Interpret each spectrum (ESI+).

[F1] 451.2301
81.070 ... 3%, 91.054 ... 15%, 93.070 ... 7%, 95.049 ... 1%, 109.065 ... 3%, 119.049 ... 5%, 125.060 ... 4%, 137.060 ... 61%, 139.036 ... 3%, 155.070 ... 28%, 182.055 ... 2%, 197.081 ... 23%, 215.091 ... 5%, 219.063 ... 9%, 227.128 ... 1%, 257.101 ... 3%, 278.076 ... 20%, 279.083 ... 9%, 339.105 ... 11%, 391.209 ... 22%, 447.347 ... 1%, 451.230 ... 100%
Likely formula C22H36O8 ([M+Na]+, ion C22H36NaO8+). Class: Carboxylic acids and derivatives. Retention 10.6 min.
Peak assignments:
81.070 = C6H9+
91.054 = C7H7+
93.070 = C7H9+
109.065 = C7H9O+
119.049 = C8H7O+
125.060 = C7H9O2+
137.060 = C8H9O2+
139.036 = C5H8NaO3+
155.070 = C8H11O3+
197.081 = C10H13O4+
215.091 = C10H15O5+
219.063 = C10H12NaO4+
257.101 = C12H17O6+ (C10H19NaO2 lost)
278.076 = C12H15NaO6+•
279.083 = C12H16NaO6+ (C10H20O2 lost)
339.105 = C14H20NaO8+ (C8H16 lost)
391.209 = C20H32NaO6+ (C2H4O2 lost)
451.230 = precursor

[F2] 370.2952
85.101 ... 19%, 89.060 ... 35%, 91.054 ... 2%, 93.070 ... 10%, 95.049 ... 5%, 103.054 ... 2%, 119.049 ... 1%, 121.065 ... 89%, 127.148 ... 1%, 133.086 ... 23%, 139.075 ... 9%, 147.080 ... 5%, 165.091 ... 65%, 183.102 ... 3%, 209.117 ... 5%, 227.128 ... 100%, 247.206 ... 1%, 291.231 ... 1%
Likely formula C21H36O4 ([M+NH4]+, ion C21H40NO4+). Class: Phenol ethers. Retention 10.8 min.
Peak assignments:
85.101 = C6H13+
93.070 = C7H9+
95.049 = C6H7O+
121.065 = C8H9O+
139.075 = C8H11O2+
147.080 = C10H11O+
165.091 = C10H13O2+
227.128 = C12H19O4+ (C9H21N lost)
Chance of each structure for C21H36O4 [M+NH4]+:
CCCCCCC(C)(C)c1ccc(OCCOCCOCCO)cc1 (29%)
not listed (71%)

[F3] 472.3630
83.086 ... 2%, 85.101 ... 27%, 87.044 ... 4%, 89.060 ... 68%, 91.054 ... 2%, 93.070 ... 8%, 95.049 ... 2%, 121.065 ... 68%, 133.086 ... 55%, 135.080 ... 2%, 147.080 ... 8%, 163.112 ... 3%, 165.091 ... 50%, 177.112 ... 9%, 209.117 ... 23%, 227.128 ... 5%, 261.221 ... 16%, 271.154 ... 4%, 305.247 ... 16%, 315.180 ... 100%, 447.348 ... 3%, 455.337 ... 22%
Likely formula C26H46O6 ([M+NH4]+, ion C26H50NO6+). Class: Benzene and substituted derivatives. Retention 10.8 min.
Peak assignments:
85.101 = C6H13+
93.070 = C7H9+
121.065 = C8H9O+
147.080 = C10H11O+
165.091 = C10H13O2+
209.117 = C12H17O3+
227.128 = C12H19O4+
315.180 = C16H27O6+ (C10H23N lost)
455.337 = C26H47O6+ (NH3 lost)
Chance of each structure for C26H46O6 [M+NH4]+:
CCCCCCCC(C)(C)c1ccc(OCCOCCOCCOCCOCCO)cc1 (in silico) (7%)
CCCCCCCCCCc1ccc(OCCOCCOCCOCCOCCO)cc1 (in silico) (6%)
not listed (87%)

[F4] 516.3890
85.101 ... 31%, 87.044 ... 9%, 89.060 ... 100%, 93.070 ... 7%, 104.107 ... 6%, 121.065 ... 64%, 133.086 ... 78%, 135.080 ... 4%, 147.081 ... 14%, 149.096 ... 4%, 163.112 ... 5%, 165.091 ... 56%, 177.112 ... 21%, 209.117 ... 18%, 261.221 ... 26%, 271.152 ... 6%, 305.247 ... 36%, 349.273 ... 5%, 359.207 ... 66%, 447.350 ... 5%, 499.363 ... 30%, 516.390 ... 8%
The ion is C28H54NO7+. Class: Benzene and substituted derivatives. Retention 10.9 min.
Peak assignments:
85.101 = C6H13+
87.044 = C4H7O2+
93.070 = C7H9+
121.065 = C8H9O+
147.081 = C10H11O+
149.096 = C10H13O+
163.112 = C11H15O+
165.091 = C10H13O2+
209.117 = C12H17O3+
261.221 = C18H29O+
359.207 = C18H31O7+ (C10H23N lost)
499.363 = C28H51O7+ (NH3 lost)
516.390 = precursor

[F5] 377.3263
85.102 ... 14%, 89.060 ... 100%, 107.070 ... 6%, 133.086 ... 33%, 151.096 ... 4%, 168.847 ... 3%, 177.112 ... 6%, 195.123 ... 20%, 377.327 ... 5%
The ion is C21H45O5+. Class: Organooxygen compounds. Retention 11.1 min.
Peak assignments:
85.102 = C6H13+
107.070 = C4H11O3+
195.123 = C8H19O5+ (C13H26 lost)
377.327 = precursor

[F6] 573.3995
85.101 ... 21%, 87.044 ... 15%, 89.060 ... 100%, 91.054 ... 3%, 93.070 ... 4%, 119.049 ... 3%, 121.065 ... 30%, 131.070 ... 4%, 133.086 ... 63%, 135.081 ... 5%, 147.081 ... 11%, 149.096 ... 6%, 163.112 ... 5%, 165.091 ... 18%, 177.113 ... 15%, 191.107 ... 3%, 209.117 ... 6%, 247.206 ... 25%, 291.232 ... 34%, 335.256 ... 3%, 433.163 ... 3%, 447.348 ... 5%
The ion is C31H57O9+. Class: Phenol ethers. Retention 10.7 min.
Peak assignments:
85.101 = C6H13+
87.044 = C4H7O2+
93.070 = C7H9+
121.065 = C8H9O+
131.070 = C6H11O3+
135.081 = C9H11O+
147.081 = C10H11O+
149.096 = C10H13O+
163.112 = C11H15O+
165.091 = C10H13O2+
209.117 = C12H17O3+
247.206 = C17H27O+
291.232 = C19H31O2+
447.348 = C28H47O4+ (C3H10O5 lost)

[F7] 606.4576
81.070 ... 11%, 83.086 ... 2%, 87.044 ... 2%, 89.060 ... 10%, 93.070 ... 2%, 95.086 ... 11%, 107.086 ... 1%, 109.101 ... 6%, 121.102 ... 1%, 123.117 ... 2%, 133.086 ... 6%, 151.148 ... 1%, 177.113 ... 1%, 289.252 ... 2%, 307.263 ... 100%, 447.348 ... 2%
Likely formula C32H60O9 ([M+NH4]+, ion C32H64NO9+). Class: Fatty Acyls. Retention 11.2 min.
Peak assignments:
81.070 = C6H9+
95.086 = C7H11+
109.101 = C8H13+
307.263 = C20H35O2+
Chance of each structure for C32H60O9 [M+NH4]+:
CCCCCC=CCC=CCCCCCCCC(=O)OCCOCCOCCOCCOCCOCCOCCO (in silico) (18%)
not listed (82%)

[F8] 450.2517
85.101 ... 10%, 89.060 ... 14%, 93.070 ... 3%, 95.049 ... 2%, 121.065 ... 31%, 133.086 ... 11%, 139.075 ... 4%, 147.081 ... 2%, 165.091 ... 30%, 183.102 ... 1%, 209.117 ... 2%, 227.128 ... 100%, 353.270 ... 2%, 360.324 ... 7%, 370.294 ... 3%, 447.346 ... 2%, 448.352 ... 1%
Likely formula C21H36O7S ([M+NH4]+, ion C21H40NO7S+). Retention 10.9 min.
Peak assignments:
85.101 = C6H13+
89.060 = C4H9O2+
121.065 = C8H9O+
133.086 = C6H13O3+
165.091 = C10H13O2+
227.128 = C12H19O4+

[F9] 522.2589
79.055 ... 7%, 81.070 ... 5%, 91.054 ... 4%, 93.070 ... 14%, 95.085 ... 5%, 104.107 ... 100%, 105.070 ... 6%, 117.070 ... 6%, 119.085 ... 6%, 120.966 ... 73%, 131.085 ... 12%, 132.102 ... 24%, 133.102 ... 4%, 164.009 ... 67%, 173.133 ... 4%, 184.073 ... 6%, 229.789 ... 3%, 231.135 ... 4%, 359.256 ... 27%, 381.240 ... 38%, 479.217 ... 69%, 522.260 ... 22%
The ion is C25H42NNaO7P+. Class: Glycerophospholipids. Retention 9.7 min.
Peak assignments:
79.055 = C6H7+
81.070 = C6H9+
93.070 = C7H9+
95.085 = C7H11+
104.107 = C5H14NO+
105.070 = C8H9+
117.070 = C9H9+
119.085 = C9H11+
131.085 = C10H11+
132.102 = C6H14NO2+
133.102 = C10H13+
164.009 = C2H8NNaO4P+
173.133 = C13H17+
359.256 = C21H36NaO3+ (C4H6NO4P lost)
479.217 = C23H37NaO7P+ (C2H5N lost)
522.260 = precursor

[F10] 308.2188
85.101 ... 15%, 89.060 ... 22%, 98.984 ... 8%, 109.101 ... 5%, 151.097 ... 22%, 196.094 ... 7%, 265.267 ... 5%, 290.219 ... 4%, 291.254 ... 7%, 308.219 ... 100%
The ion is C16H31NNaO3+. Another ion of the same compound would help confirm this. Retention 10.2 min.
Peak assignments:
85.101 = C6H13+
109.101 = C8H13+ (C8H18NNaO3 lost)
196.094 = C8H15NNaO3+ (C8H16 lost)
308.219 = precursor

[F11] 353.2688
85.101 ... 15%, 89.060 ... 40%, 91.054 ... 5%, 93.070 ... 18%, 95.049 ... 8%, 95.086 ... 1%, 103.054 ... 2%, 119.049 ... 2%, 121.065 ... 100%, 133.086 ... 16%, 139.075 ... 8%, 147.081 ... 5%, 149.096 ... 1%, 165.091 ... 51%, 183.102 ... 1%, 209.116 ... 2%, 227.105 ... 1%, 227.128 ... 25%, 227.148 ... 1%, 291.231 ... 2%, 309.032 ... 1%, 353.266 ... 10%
Likely formula C21H36O4 ([M+H]+, ion C21H37O4+). Retention 10.8 min.
Peak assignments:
85.101 = C6H13+
91.054 = C7H7+
93.070 = C7H9+
95.049 = C6H7O+
121.065 = C8H9O+
139.075 = C8H11O2+
147.081 = C10H11O+
165.091 = C10H13O2+ (C11H24O2 lost)
227.128 = C12H19O4+ (C9H18 lost)
353.266 = precursor
Chance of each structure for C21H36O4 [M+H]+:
2-[2-[2-(4-nonylphenoxy)ethoxy]ethoxy]ethanol, CCCCCCCCCc1ccc(OCCOCCOCCO)cc1 (20%)
CCCCCCC(C)(C)c1ccc(OCCOCCOCCO)cc1 (7%)
not listed (73%)

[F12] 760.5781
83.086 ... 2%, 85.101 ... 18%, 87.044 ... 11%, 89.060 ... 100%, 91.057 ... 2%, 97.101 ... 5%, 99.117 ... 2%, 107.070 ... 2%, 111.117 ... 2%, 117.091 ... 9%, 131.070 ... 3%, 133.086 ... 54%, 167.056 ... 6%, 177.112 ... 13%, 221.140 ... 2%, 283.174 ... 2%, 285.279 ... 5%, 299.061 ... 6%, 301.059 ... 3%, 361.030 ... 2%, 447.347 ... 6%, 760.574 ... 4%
Likely formula C38H78O13 ([M+NH4]+, ion C38H82NO13+). Class: Organooxygen compounds. Retention 11.2 min.
Peak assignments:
85.101 = C6H13+
87.044 = C4H7O2+
89.060 = C4H9O2+
97.101 = C7H13+
117.091 = C6H13O2+
133.086 = C6H13O3+
167.056 = C5H11O6+
177.112 = C8H17O4+
285.279 = C18H37O2+
299.061 = C9H15O11+
760.574 = precursor
Chance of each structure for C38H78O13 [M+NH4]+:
CCCCCCCCCCCCCCOCCOCCOCCOCCOCCOCCOCCOCCOCCOCCOCCOCCO (30%)
not listed (70%)

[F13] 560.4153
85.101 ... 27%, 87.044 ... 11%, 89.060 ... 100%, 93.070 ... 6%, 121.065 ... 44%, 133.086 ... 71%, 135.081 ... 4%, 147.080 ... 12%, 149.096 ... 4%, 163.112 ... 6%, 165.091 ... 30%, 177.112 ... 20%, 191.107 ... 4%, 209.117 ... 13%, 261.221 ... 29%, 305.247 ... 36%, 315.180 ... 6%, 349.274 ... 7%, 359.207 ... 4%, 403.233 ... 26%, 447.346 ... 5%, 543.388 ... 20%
Likely formula C30H54O8 ([M+NH4]+, ion C30H58NO8+). Retention 10.8 min.
Peak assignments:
85.101 = C6H13+
87.044 = C4H7O2+
93.070 = C7H9+
121.065 = C8H9O+
147.080 = C10H11O+
163.112 = C11H15O+
165.091 = C10H13O2+
209.117 = C12H17O3+
261.221 = C18H29O+
305.247 = C20H33O2+
315.180 = C16H27O6+
403.233 = C20H35O8+ (C10H23N lost)
447.346 = C28H47O4+ (C2H11NO4 lost)
543.388 = C30H55O8+ (NH3 lost)

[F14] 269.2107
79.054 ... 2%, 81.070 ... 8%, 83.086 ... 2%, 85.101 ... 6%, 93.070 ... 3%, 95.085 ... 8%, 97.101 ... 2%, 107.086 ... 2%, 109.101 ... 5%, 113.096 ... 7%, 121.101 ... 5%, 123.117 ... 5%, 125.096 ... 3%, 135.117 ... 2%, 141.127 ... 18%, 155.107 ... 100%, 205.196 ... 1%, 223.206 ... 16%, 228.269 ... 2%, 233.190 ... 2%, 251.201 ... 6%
The ion is C16H29O3+. Retention 10.2 min.
Peak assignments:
81.070 = C6H9+ (C10H20O3 lost)
85.101 = C6H13+ (C10H16O3 lost)
95.085 = C7H11+ (C9H18O3 lost)
109.101 = C8H13+ (C8H16O3 lost)
113.096 = C7H13O+ (C9H16O2 lost)
121.101 = C9H13+ (C7H16O3 lost)
123.117 = C9H15+ (C7H14O3 lost)
141.127 = C9H17O+ (C7H12O2 lost)
155.107 = C9H15O2+ (C7H14O lost)
223.206 = C15H27O+ (CH2O2 lost)
251.201 = C16H27O2+ (H2O lost)

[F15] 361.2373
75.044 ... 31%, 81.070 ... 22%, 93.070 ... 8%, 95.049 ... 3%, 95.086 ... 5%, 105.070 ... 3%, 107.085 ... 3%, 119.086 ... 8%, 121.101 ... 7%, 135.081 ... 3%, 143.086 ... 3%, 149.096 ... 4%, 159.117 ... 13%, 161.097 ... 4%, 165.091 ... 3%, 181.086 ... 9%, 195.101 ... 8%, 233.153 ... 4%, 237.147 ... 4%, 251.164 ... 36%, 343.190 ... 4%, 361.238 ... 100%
The ion is C22H33O4+. Retention 9.9 min.
Peak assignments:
75.044 = C3H7O2+
81.070 = C6H9+
93.070 = C7H9+
95.049 = C6H7O+
95.086 = C7H11+
105.070 = C8H9+
107.085 = C8H11+
119.086 = C9H11+
121.101 = C9H13+
135.081 = C9H11O+
143.086 = C11H11+
149.096 = C10H13O+
159.117 = C12H15+
161.097 = C11H13O+
165.091 = C10H13O2+ (C12H20O2 lost)
181.086 = C10H13O3+ (C12H20O lost)
195.101 = C11H15O3+ (C11H18O lost)
233.153 = C15H21O2+ (C7H12O2 lost)
251.164 = C15H23O3+ (C7H10O lost)
361.238 = precursor

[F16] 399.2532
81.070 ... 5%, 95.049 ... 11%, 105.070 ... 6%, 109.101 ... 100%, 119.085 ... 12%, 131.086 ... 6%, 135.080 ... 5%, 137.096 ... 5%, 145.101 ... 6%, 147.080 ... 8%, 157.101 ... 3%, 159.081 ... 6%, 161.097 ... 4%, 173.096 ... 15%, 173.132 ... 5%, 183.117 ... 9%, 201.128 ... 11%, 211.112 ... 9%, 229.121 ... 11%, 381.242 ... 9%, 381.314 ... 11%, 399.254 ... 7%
The ion is C25H35O4+. Class: Prenol lipids. Retention 10.0 min.
Peak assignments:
81.070 = C6H9+
95.049 = C6H7O+
105.070 = C8H9+
109.101 = C8H13+
119.085 = C9H11+
131.086 = C10H11+
135.080 = C9H11O+
137.096 = C9H13O+
145.101 = C11H13+
147.080 = C10H11O+
159.081 = C11H11O+
173.096 = C12H13O+
173.132 = C13H17+
183.117 = C14H15+
201.128 = C14H17O+ (C11H18O3 lost)
211.112 = C15H15O+ (C10H20O3 lost)
381.242 = C25H33O3+ (H2O lost)
399.254 = precursor

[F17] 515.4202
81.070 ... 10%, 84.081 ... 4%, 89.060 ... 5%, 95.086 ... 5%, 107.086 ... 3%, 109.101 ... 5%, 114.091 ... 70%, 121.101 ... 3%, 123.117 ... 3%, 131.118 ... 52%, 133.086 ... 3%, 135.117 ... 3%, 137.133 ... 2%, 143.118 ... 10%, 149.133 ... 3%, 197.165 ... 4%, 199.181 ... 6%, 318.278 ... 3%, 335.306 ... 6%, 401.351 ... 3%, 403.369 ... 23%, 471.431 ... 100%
Likely formula C32H54N2O3 ([M+H]+, ion C32H55N2O3+). Class: Prenol lipids. Retention 10.2 min.
Peak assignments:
81.070 = C6H9+
84.081 = C5H10N+
95.086 = C7H11+
109.101 = C8H13+
114.091 = C6H12NO+
131.118 = C6H15N2O+
143.118 = C7H15N2O+
199.181 = C11H23N2O+
335.306 = C21H39N2O+ (C11H16O2 lost)
403.369 = C26H47N2O+ (C6H8O2 lost)
471.431 = C31H55N2O+ (CO2 lost)

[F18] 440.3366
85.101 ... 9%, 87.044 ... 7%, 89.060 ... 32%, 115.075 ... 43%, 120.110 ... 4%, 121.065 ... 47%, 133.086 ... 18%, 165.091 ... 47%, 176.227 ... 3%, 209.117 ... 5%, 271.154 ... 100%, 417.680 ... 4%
Tentative composition C25H46NO5+. Retention 11.3 min.
Peak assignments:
85.101 = C6H13+
87.044 = C4H7O2+
115.075 = C6H11O2+
121.065 = C8H9O+
165.091 = C10H13O2+
209.117 = C12H17O3+
271.154 = C14H23O5+ (C11H23N lost)

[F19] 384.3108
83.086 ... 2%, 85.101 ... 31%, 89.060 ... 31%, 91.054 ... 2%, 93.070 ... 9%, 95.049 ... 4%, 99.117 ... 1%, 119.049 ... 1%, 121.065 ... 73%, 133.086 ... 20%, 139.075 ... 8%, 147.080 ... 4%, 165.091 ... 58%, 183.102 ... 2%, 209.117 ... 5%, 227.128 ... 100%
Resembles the [M+NH4]+ spectrum of MG 18:3 (m/z 370.2952); the precursor differs by +CH2. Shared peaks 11, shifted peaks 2. Formula C22H38O4, [M+NH4]+. Most simply one more CH2 (methylated form or homolog), position undetermined. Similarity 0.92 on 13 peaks. Retention 10.9 min.
Peak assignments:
85.101 = C6H13+
93.070 = C7H9+
95.049 = C6H7O+
99.117 = C7H15+
121.065 = C8H9O+
139.075 = C8H11O2+
147.080 = C10H11O+
165.091 = C10H13O2+
183.102 = C10H15O3+
209.117 = C12H17O3+ (C10H25NO lost)
227.128 = C12H19O4+ (C10H23N lost)

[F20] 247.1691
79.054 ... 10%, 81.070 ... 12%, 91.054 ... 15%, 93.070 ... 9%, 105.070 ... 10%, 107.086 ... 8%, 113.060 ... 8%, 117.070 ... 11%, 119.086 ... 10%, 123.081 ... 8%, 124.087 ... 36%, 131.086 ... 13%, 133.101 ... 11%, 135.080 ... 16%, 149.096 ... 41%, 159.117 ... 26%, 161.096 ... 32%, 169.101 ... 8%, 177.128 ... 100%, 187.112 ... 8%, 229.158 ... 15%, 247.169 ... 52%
The ion is C16H23O2+. Retention 9.6 min.
Peak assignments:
79.054 = C6H7+ (C10H16O2 lost)
81.070 = C6H9+ (C10H14O2 lost)
91.054 = C7H7+ (C9H16O2 lost)
93.070 = C7H9+ (C9H14O2 lost)
105.070 = C8H9+ (C8H14O2 lost)
107.086 = C8H11+ (C8H12O2 lost)
113.060 = C6H9O2+ (C10H14 lost)
117.070 = C9H9+ (C7H14O2 lost)
119.086 = C9H11+ (C7H12O2 lost)
123.081 = C8H11O+ (C8H12O lost)
131.086 = C10H11+ (C6H12O2 lost)
133.101 = C10H13+ (C6H10O2 lost)
135.080 = C9H11O+ (C7H12O lost)
149.096 = C10H13O+ (C6H10O lost)
159.117 = C12H15+ (C4H8O2 lost)
161.096 = C11H13O+ (C5H10O lost)
169.101 = C13H13+ (C3H10O2 lost)
177.128 = C12H17O+ (C4H6O lost)
187.112 = C13H15O+ (C3H8O lost)
229.158 = C16H21O+ (H2O lost)
247.169 = precursor

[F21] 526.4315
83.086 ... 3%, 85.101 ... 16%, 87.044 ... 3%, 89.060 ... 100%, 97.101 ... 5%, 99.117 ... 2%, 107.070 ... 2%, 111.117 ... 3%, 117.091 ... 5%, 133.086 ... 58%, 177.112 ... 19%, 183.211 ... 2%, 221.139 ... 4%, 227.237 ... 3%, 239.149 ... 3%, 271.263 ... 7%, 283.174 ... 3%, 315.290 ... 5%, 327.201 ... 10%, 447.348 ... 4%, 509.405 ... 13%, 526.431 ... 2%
Likely formula C27H56O8 ([M+NH4]+, ion C27H60NO8+). Class: Organooxygen compounds. Retention 11.1 min.
Peak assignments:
85.101 = C6H13+
97.101 = C7H13+
117.091 = C6H13O2+
271.263 = C17H35O2+
327.201 = C14H31O8+ (C13H29N lost)
509.405 = C27H57O8+ (NH3 lost)
526.431 = precursor
Chance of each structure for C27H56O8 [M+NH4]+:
CCCCCCCCCCCCCOCCOCCOCCOCCOCCOCCOCCO (19%)
CCCCCCCCCCCC(C)OCCOCCOCCOCCOCCOCCOCCO (in silico) (10%)
not listed (71%)

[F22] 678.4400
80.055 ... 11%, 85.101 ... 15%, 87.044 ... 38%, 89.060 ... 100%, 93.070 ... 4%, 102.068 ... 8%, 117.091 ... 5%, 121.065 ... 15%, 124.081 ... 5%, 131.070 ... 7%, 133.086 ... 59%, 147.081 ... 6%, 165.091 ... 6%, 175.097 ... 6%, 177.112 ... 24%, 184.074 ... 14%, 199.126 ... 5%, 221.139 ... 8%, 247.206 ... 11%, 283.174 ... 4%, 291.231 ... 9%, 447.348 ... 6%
Likely formula C34H60O12 ([M+NH4]+, ion C34H64NO12+). Retention 10.2 min.
Peak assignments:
85.101 = C6H13+
87.044 = C4H7O2+
89.060 = C4H9O2+
117.091 = C6H13O2+
121.065 = C8H9O+
131.070 = C6H11O3+
133.086 = C6H13O3+
147.081 = C10H11O+
165.091 = C10H13O2+
175.097 = C8H15O4+
177.112 = C8H17O4+
184.074 = C9H12O4+•
221.139 = C10H21O5+
247.206 = C17H27O+
291.231 = C19H31O2+
Chance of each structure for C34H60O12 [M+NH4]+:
CCCCCCCCCc1ccc(OCCOCCOCCOCCOCCOCCOCCOCCOCCOC(=O)O)cc1 (in silico) (8%)
CCCCCCCCc1ccc(OCCOCCOCCOCCOCCOCCOCCOCCOCCOCC(=O)O)cc1 (4%)
CCCCCCCC(=O)c1ccc(OCCOCCOCCOCCOCCOCCOCCOCCOCCOCCO)cc1 (4%)
not listed (84%)

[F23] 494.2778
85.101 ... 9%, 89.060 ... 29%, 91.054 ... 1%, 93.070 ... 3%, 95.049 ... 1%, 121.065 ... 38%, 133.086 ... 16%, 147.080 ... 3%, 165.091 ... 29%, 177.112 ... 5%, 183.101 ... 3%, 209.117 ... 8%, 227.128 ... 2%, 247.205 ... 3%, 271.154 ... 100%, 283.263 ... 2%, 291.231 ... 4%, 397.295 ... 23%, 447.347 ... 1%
Likely formula C23H40O8S ([M+NH4]+, ion C23H44NO8S+). Retention 11.4 min.
Peak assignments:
85.101 = C6H13+
89.060 = C4H9O2+
121.065 = C8H9O+
133.086 = C6H13O3+
165.091 = C10H13O2+
177.112 = C8H17O4+
209.117 = C12H17O3+
271.154 = C14H23O5+
397.295 = C23H41O5+ (H3NO3S lost)
Chance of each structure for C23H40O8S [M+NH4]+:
CCCCCCCCCc1ccc(OCCOCCOCCOCCOS(=O)(=O)O)cc1 (30%)
CCCCCCC(C)(C)c1ccc(OCCOCCOCCOCCOS(=O)(=O)O)cc1 (in silico) (8%)
not listed (62%)

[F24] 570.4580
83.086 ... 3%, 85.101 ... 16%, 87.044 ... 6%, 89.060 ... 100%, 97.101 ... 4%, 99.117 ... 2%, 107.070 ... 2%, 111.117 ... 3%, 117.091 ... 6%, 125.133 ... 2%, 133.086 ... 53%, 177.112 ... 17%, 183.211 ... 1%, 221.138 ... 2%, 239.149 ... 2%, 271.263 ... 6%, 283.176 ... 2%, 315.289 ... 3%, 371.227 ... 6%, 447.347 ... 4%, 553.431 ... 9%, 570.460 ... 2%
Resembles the [M+NH4]+ spectrum of Polidocanol (CCCCCCCCCCCCOCCOCCOCCOCCOCCOCCOCCOCCOCCO, m/z 600.4681); the precursor differs by -CH2O. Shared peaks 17, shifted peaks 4. Likely C29H60O9, observed as [M+NH4]+. The scaffold is a hypothesis. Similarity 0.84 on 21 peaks. Retention 11.1 min.
Peak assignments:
83.086 = C6H11+
85.101 = C6H13+
87.044 = C4H7O2+
89.060 = C4H9O2+
97.101 = C7H13+
99.117 = C7H15+
107.070 = C4H11O3+
111.117 = C8H15+
117.091 = C6H13O2+
125.133 = C9H17+
133.086 = C6H13O3+
177.112 = C8H17O4+
183.211 = C13H27+
221.138 = C10H21O5+
239.149 = C10H23O6+
271.263 = C17H35O2+
283.176 = C12H27O7+
371.227 = C16H35O9+ (C13H29N lost)
553.431 = C29H61O9+ (NH3 lost)
570.460 = precursor

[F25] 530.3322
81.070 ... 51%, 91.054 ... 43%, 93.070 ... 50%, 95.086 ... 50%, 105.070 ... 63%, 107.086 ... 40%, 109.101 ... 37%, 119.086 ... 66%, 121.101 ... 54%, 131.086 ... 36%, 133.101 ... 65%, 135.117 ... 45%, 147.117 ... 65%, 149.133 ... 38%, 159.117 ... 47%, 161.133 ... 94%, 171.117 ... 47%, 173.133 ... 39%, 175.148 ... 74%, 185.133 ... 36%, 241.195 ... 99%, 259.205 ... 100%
Likely formula C27H44O9 ([M+NH4]+, ion C27H48NO9+). Retention 9.8 min.
Peak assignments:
81.070 = C6H9+
91.054 = C7H7+
93.070 = C7H9+
95.086 = C7H11+
105.070 = C8H9+
107.086 = C8H11+
109.101 = C8H13+
119.086 = C9H11+
121.101 = C9H13+
131.086 = C10H11+
133.101 = C10H13+
135.117 = C10H15+
147.117 = C11H15+
149.133 = C11H17+
159.117 = C12H15+
161.133 = C12H17+
171.117 = C13H15+
173.133 = C13H17+
175.148 = C13H19+
185.133 = C14H17+
241.195 = C18H25+
259.205 = C18H27O+

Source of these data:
Source given for the study: environmental samples
Acquired on: Q Exactive
Preparation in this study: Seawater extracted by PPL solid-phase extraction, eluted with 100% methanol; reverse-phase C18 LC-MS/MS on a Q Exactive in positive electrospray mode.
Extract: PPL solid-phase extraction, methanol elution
Material: seawater dissolved organic matter
Method: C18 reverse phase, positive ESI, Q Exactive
Latitude and longitude as deposited: 34.85 N, 121.56 W
Project: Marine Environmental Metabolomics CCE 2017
